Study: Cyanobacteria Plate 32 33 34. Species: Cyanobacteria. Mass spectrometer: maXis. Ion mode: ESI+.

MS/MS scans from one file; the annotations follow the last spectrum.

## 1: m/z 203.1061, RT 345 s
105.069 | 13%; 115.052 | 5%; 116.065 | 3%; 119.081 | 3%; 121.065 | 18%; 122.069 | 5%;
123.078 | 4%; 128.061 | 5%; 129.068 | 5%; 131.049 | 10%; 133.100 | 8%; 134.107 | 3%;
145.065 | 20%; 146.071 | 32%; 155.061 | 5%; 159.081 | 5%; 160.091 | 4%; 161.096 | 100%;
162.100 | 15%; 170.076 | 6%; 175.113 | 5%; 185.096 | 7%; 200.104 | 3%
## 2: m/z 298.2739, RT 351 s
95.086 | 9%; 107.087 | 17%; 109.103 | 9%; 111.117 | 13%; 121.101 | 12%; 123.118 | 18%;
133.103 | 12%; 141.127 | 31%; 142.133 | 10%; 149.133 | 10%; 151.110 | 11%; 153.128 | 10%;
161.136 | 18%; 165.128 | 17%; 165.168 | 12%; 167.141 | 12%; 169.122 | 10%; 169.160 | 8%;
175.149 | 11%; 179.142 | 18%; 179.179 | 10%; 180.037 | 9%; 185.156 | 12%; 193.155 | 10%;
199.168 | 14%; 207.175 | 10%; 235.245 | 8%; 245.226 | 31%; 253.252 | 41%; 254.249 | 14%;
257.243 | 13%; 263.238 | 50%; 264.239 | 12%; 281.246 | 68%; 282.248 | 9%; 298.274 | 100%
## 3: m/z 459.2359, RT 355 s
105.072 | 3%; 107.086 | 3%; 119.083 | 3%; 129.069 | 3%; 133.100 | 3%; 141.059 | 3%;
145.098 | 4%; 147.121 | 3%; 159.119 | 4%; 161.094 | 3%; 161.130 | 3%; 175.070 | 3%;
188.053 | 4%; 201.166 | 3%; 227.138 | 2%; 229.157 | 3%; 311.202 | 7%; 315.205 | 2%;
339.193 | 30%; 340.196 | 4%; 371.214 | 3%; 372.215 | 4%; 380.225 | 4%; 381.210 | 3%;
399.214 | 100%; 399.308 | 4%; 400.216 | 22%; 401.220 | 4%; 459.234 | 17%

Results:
1 (203.1061): Ion formula C13H15O2+; adduct and structure open.
Fragment ions: 105.069: C8H9+ (loss of C5H6O2); 121.065: C8H9O+ (loss of C5H6O); 131.049: C9H7O+ (loss of C4H8O); 145.065: C10H9O+ (loss of C3H6O); 159.081: C11H11O+ (loss of C2H4O); 161.096: C11H13O+ (loss of C2H2O); 185.096: C13H13O+ (loss of H2O)
2 (298.2739): Ion formula C18H36NO2+; adduct and structure open.
Fragment ions: 95.086: C7H11+; 107.087: C8H11+ (loss of C10H25NO2); 111.117: C8H15+ (loss of C10H21NO2); 121.101: C9H13+ (loss of C9H23NO2); 141.127: C9H17O+ (loss of C9H19NO); 149.133: C11H17+ (loss of C7H19NO2); 153.128: C10H17O+ (loss of C8H19NO); 169.122: C10H17O2+ (loss of C8H19N); 169.160: C11H21O+ (loss of C7H15NO); 179.179: C13H23+ (loss of C5H13NO2); 199.168: C12H23O2+ (loss of C6H13N); 245.226: C18H29+ (loss of 2 H2O + NH3); 253.252: C17H33O+ (loss of CH3NO); 254.249: C16H32NO+ (loss of C2H4O); 263.238: C18H31O+ (loss of H2O + NH3); 281.246: C18H33O2+ (loss of NH3); 298.274: C18H36NO2+ (precursor)
3 (459.2359): Likely formula C24H36O7 ([M+Na]+, ion C24H36NaO7+). Class: Prenol lipids.
Fragment ions: 311.202: C21H27O2+ (loss of C3H9NaO5); 399.214: C22H32NaO5+ (loss of C2H4O2); 459.234: C24H36NaO7+ (precursor)
